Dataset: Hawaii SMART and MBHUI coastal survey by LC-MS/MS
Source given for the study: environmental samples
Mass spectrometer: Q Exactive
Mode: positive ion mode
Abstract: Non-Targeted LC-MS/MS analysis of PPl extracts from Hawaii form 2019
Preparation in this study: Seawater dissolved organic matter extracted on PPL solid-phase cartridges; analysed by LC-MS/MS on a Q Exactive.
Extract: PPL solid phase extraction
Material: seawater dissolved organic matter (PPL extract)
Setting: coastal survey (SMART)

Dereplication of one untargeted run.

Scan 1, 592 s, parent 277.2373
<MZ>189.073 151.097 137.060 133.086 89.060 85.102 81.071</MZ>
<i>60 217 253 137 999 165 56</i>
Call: Ion C15H33O4+, likely [M+H]+ of C15H32O4; structure open. (p = 0.97).
Possible structures for C15H32O4 [M+H]+ (probability): 2-[2-(2-nonoxyethoxy)ethoxy]ethanol, CCCCCCCCCOCCOCCOCCO (44%); not listed (56%)
Assigned peaks: 151.097 = C6H15O4+ (C9H18 lost); 85.102 = C6H13+ (C9H20O4 lost); 81.071 = C6H9+ (C9H24O4 lost)

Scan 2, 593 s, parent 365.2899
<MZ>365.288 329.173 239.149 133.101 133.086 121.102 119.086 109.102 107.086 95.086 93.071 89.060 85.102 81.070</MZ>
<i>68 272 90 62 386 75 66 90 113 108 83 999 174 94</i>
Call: Ion C19H41O6+, likely [M+H]+ of C19H40O6; structure open. (p = 0.92).
Possible structures for C19H40O6 [M+H]+ (probability): 3,6,9,12,15-Pentaoxatetracosan-1-ol, CCCCCCCCCOCCOCCOCCOCCOCCO (44%); CCCCCC(C)CCOCCOCCOCCOCCOCCO (6%); CCCCCCC(C)COCCOCCOCCOCCOCCO (4%); CC(C)CCCCCCOCCOCCOCCOCCOCCO (4%); CCC(C)CCCCCOCCOCCOCCOCCOCCO (3%); not listed (39%)
Assigned peaks: 365.288 = C19H41O6+ precursor; 239.149 = C10H23O6+ (C9H18 lost); 133.101 = C10H13+; 133.086 = C6H13O3+; 121.102 = C9H13+; 119.086 = C9H11+; 109.102 = C8H13+; 107.086 = C8H11+; 95.086 = C7H11+; 93.071 = C7H9+; 89.060 = C4H9O2+; 85.102 = C6H13+; 81.070 = C6H9+

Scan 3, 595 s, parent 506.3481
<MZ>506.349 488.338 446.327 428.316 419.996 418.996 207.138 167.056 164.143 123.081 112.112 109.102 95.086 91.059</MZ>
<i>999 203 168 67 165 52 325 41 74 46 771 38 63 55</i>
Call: Ion formula C29H48NO6+; adduct and structure open. (p = 0.94).
Assigned peaks: 506.349 = C29H48NO6+ precursor; 488.338 = C29H46NO5+ (H2O lost); 446.327 = C27H44NO4+ (C2H4O2 lost); 428.316 = C27H42NO3+ (C2H6O3 lost); 207.138 = C13H19O2+; 167.056 = C5H11O6+; 164.143 = C11H18N+; 123.081 = C8H11O+; 112.112 = C7H14N+; 109.102 = C8H13+; 95.086 = C7H11+

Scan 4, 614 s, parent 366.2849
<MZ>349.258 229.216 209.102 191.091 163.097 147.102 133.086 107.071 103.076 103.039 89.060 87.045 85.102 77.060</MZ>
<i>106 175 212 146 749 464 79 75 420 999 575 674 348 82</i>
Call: Ion C18H40NO6+, likely [M+NH4]+ of C18H36O6; structure open. Likely class: Carboxylic acids and derivatives. (p = 0.96).
Possible structures for C18H36O6 [M+NH4]+ (probability): 2-[2-[2-(2-decoxyethoxy)ethoxy]ethoxy]acetic acid, CCCCCCCCCCOCCOCCOCCOCC(=O)O (44%); not listed (56%)
Assigned peaks: 229.216 = C14H29O2+ (C4H11NO4 lost); 209.102 = C8H17O6+ (C10H23N lost); 191.091 = C8H15O5+ (C10H25NO lost); 163.097 = C7H15O4+; 147.102 = C7H15O3+; 133.086 = C6H13O3+; 107.071 = C4H11O3+; 103.076 = C5H11O2+; 103.039 = C4H7O3+; 89.060 = C4H9O2+; 87.045 = C4H7O2+; 85.102 = C6H13+; 77.060 = C3H9O2+

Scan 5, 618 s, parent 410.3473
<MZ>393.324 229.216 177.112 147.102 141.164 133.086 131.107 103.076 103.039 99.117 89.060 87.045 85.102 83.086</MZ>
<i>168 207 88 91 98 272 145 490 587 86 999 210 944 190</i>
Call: Ion C21H48NO6+, likely [M+NH4]+ of C21H44O6; structure open. Likely class: Organooxygen compounds. (p = 0.91).
Possible structures for C21H44O6 [M+NH4]+ (probability): CCCCCCCCCCOCCOCCOCCOCCOCCOC (28%); 2-[2-[2-[2-(2-undecoxyethoxy)ethoxy]ethoxy]ethoxy]ethanol, CCCCCCCCCCCOCCOCCOCCOCCOCCO (5%); not listed (67%)
Assigned peaks: 147.102 = C7H15O3+; 141.164 = C10H21+; 131.107 = C7H15O2+; 103.076 = C5H11O2+; 103.039 = C4H7O3+; 99.117 = C7H15+; 87.045 = C4H7O2+; 85.102 = C6H13+; 83.086 = C6H11+

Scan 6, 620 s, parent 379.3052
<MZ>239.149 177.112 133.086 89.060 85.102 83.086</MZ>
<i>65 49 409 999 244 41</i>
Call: Ion formula C20H43O6+; adduct and structure open. (p = 1.00).
Assigned peaks: 239.149 = C10H23O6+ (C10H20 lost); 177.112 = C8H17O4+; 133.086 = C6H13O3+; 89.060 = C4H9O2+; 85.102 = C6H13+; 83.086 = C6H11+

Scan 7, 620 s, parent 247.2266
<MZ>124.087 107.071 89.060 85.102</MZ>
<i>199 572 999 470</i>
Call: Ion C14H31O3+, likely [M+H]+ of C14H30O3; structure open. (p = 0.99).
Possible structures for C14H30O3 [M+H]+ (probability): 2-(2-decoxyethoxy)ethanol, CCCCCCCCCCOCCOCCO (37%); not listed (63%)
Assigned peaks: 107.071 = C4H11O3+ (C10H20 lost); 85.102 = C6H13+ (C8H18O3 lost)

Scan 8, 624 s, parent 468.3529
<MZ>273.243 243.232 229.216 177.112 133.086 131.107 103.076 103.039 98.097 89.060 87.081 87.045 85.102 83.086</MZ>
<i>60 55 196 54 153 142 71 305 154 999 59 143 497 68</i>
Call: Ion C23H50NO8+, likely [M+NH4]+ of C23H46O8; structure open. (p = 0.99).
Possible structures for C23H46O8 [M+NH4]+ (probability): CCCCCCCCCCOCCOCCOCCOCCOCCOCC(=O)OC (18%); CCCCCCCCCCCOCCOCCOCCOCCOCCOCC(=O)O (15%); CCCCCCCCCCOCCOCCOCCOCCOCCOCCC(=O)O (6%); not listed (61%)
Assigned peaks: 273.243 = C16H33O3+ (C7H17NO5 lost); 243.232 = C15H31O2+; 229.216 = C14H29O2+; 177.112 = C8H17O4+; 133.086 = C6H13O3+; 131.107 = C7H15O2+; 103.076 = C5H11O2+; 103.039 = C4H7O3+; 89.060 = C4H9O2+; 87.081 = C5H11O+; 87.045 = C4H7O2+; 85.102 = C6H13+; 83.086 = C6H11+

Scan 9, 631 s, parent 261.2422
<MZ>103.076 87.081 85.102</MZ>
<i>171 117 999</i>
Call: Ion C15H33O3+, likely [M+H]+ of C15H32O3; structure open. (p = 0.89).
Possible structures for C15H32O3 [M+H]+ (probability): CCCCCCCCCCOCCOCC(C)O (in silico) (12%); not listed (88%)
Assigned peaks: 103.076 = C5H11O2+ (C10H22O lost); 87.081 = C5H11O+ (C10H22O2 lost); 85.102 = C6H13+ (C9H20O3 lost)

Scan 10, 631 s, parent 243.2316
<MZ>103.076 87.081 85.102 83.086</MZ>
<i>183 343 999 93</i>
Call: Ion C15H31O2+, likely [M+H]+ of C15H30O2; structure open. (p = 0.77).
Assigned peaks: 103.076 = C5H11O2+ (C10H20 lost); 87.081 = C5H11O+ (C10H20O lost); 85.102 = C6H13+ (C9H18O2 lost); 83.086 = C6H11+ (C9H20O2 lost)

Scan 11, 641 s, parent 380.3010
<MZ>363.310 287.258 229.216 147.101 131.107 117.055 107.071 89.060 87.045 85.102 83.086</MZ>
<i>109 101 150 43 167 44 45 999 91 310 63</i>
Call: Ion C19H42NO6+, likely [M+NH4]+ of C19H38O6; structure open. (p = 0.96).
Assigned peaks: 229.216 = C14H29O2+ (C5H13NO4 lost); 147.101 = C7H15O3+; 131.107 = C7H15O2+; 117.055 = C5H9O3+; 107.071 = C4H11O3+; 89.060 = C4H9O2+; 87.045 = C4H7O2+; 85.102 = C6H13+; 83.086 = C6H11+

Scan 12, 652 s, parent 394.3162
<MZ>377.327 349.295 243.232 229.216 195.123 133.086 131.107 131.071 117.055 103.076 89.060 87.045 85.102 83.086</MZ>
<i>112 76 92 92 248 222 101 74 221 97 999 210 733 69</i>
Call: Ion C20H44NO6+, likely [M+NH4]+ of C20H40O6; structure open. (p = 0.97).
Assigned peaks: 349.295 = C19H41O5+ (CH3NO lost); 243.232 = C15H31O2+ (C5H13NO4 lost); 229.216 = C14H29O2+ (C6H15NO4 lost); 195.123 = C8H19O5+ (C12H25NO lost); 133.086 = C6H13O3+; 131.107 = C7H15O2+; 131.071 = C6H11O3+; 117.055 = C5H9O3+; 103.076 = C5H11O2+; 89.060 = C4H9O2+; 87.045 = C4H7O2+; 85.102 = C6H13+; 83.086 = C6H11+

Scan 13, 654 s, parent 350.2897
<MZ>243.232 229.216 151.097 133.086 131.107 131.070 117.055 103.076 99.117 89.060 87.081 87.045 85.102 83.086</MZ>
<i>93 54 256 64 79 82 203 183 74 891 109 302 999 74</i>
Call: Ion C18H40NO5+, likely [M+NH4]+ of C18H36O5; structure open. (p = 0.94).
Assigned peaks: 243.232 = C15H31O2+ (C3H9NO3 lost); 229.216 = C14H29O2+ (C4H11NO3 lost); 151.097 = C6H15O4+ (C12H25NO lost); 131.107 = C7H15O2+; 131.070 = C6H11O3+; 117.055 = C5H9O3+; 103.076 = C5H11O2+; 99.117 = C7H15+; 87.081 = C5H11O+; 87.045 = C4H7O2+; 85.102 = C6H13+; 83.086 = C6H11+

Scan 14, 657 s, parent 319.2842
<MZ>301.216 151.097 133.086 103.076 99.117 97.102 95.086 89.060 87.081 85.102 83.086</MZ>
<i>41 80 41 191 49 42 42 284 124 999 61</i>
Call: Ion C18H39O4+, likely [M+H]+ of C18H38O4; structure open. Likely class: Organooxygen compounds. (p = 0.93).
Possible structures for C18H38O4 [M+H]+ (probability): Triethylene Glycol Monododecyl Ether, CCCCCCCCCCCCOCCOCCOCCO (18%); 2-[2-[2-(3-methylundecoxy)ethoxy]ethoxy]ethanol, CCCCCCCCC(C)CCOCCOCCOCCO (4%); not listed (78%)
Assigned peaks: 151.097 = C6H15O4+ (C12H24 lost); 103.076 = C5H11O2+; 99.117 = C7H15+; 97.102 = C7H13+; 95.086 = C7H11+; 87.081 = C5H11O+; 85.102 = C6H13+; 83.086 = C6H11+

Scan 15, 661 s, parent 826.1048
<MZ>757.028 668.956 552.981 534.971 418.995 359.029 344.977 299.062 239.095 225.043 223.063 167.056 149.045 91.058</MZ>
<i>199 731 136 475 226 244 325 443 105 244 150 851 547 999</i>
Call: Not annotated.

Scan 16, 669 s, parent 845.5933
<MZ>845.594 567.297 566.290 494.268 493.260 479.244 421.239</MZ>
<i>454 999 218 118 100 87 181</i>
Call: Not annotated.

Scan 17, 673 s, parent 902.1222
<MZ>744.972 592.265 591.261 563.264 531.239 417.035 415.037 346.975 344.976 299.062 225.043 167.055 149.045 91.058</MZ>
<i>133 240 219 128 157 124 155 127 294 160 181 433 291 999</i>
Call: Unknown.

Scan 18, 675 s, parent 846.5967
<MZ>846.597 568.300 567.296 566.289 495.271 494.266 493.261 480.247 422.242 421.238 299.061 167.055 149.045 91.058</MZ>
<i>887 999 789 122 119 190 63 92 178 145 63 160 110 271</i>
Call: No annotation.

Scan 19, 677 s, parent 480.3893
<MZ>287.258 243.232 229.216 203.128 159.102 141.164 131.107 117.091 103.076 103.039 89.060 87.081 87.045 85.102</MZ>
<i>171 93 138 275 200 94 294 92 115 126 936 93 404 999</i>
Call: Ion C25H54NO7+, likely [M+NH4]+ of C25H50O7; structure open. (p = 0.96).
Possible structures for C25H50O7 [M+NH4]+ (probability): C=CCOCCOCCOCCOCCOCCOCCOCCCCCCCCCC (12%); not listed (88%)
Assigned peaks: 287.258 = C17H35O3+ (C8H19NO4 lost); 243.232 = C15H31O2+; 229.216 = C14H29O2+; 203.128 = C10H19O4+; 159.102 = C8H15O3+; 141.164 = C10H21+; 131.107 = C7H15O2+; 117.091 = C6H13O2+; 103.076 = C5H11O2+; 103.039 = C4H7O3+; 87.081 = C5H11O+; 87.045 = C4H7O2+; 85.102 = C6H13+

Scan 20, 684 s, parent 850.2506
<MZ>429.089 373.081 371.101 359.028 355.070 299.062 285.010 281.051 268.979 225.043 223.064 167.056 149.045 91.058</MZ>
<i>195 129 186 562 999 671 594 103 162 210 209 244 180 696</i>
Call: Unknown.

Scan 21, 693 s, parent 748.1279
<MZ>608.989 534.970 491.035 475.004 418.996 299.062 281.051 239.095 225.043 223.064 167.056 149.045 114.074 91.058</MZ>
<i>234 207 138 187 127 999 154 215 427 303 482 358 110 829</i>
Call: Unassigned.

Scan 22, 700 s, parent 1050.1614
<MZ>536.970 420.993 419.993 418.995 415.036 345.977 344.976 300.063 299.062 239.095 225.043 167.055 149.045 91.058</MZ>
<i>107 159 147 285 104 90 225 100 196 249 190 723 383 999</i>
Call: Not annotated.

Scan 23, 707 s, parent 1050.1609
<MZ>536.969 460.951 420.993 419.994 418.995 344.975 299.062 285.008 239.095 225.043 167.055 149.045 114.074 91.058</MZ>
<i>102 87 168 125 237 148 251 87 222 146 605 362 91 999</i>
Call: No annotation.

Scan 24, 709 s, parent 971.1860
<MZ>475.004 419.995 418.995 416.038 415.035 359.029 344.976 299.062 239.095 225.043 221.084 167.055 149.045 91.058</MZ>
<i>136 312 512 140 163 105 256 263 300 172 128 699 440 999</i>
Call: Not annotated.

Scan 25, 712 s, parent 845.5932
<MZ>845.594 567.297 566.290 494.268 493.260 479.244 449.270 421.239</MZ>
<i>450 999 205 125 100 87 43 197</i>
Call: Unassigned.

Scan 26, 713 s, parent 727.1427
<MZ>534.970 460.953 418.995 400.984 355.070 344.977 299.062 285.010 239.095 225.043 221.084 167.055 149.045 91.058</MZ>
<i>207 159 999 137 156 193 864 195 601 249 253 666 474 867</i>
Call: Unknown.

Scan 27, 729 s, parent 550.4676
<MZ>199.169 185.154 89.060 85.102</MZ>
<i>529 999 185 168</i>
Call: Ion C30H64NO7+, likely [M+NH4]+ of C30H60O7; structure open. Likely class: Fatty Acyls. (p = 0.96).
Possible structures for C30H60O7 [M+NH4]+ (probability): CCCCCCCCCCOCCOCCOCCOCCOCCOC(=O)CCCCCCCCC (13%); CCCCCCCCCCCOCCOCCOCCOCCOCCOC(=O)CCCCCCCC (in silico) (9%); not listed (78%)
Assigned peaks: 199.169 = C12H23O2+; 185.154 = C11H21O2+; 85.102 = C6H13+

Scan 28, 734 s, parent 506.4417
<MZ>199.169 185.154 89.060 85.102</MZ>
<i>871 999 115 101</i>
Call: Ion C28H60NO6+, likely [M+NH4]+ of C28H56O6; structure open. (p = 0.94).
Possible structures for C28H56O6 [M+NH4]+ (probability): CCCCCCCCCCCOCCOCCOCCOCCOC(=O)CCCCCCCC (in silico) (19%); not listed (81%)
Assigned peaks: 199.169 = C12H23O2+; 185.154 = C11H21O2+; 85.102 = C6H13+

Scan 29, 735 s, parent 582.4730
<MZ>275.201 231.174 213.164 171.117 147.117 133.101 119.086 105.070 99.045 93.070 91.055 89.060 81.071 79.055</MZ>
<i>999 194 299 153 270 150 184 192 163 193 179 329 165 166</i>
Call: Ion C34H64NO6+, likely [M+NH4]+ of C34H60O6; structure open. (p = 0.77).
Assigned peaks: 275.201 = C18H27O2+; 231.174 = C16H23O+; 213.164 = C16H21+; 171.117 = C13H15+; 147.117 = C11H15+; 133.101 = C10H13+; 119.086 = C9H11+; 105.070 = C8H9+; 99.045 = C5H7O2+; 93.070 = C7H9+; 91.055 = C7H7+; 81.071 = C6H9+; 79.055 = C6H7+

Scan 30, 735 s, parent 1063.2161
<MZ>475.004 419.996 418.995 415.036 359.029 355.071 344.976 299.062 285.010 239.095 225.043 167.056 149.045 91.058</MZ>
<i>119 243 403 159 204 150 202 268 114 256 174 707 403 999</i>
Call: Not annotated.

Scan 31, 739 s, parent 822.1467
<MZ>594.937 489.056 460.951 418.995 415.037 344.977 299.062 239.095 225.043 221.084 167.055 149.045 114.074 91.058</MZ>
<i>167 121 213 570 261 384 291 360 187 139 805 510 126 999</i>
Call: No annotation.

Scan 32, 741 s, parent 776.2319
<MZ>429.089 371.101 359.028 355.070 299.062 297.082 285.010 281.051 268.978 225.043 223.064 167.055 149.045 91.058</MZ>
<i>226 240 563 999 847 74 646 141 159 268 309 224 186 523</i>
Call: No annotation.

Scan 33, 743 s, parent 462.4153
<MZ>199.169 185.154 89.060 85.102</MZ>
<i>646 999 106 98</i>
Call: Ion formula C26H56NO5+; adduct and structure open. (p = 0.98).
Assigned peaks: 199.169 = C12H23O2+; 185.154 = C11H21O2+; 85.102 = C6H13+
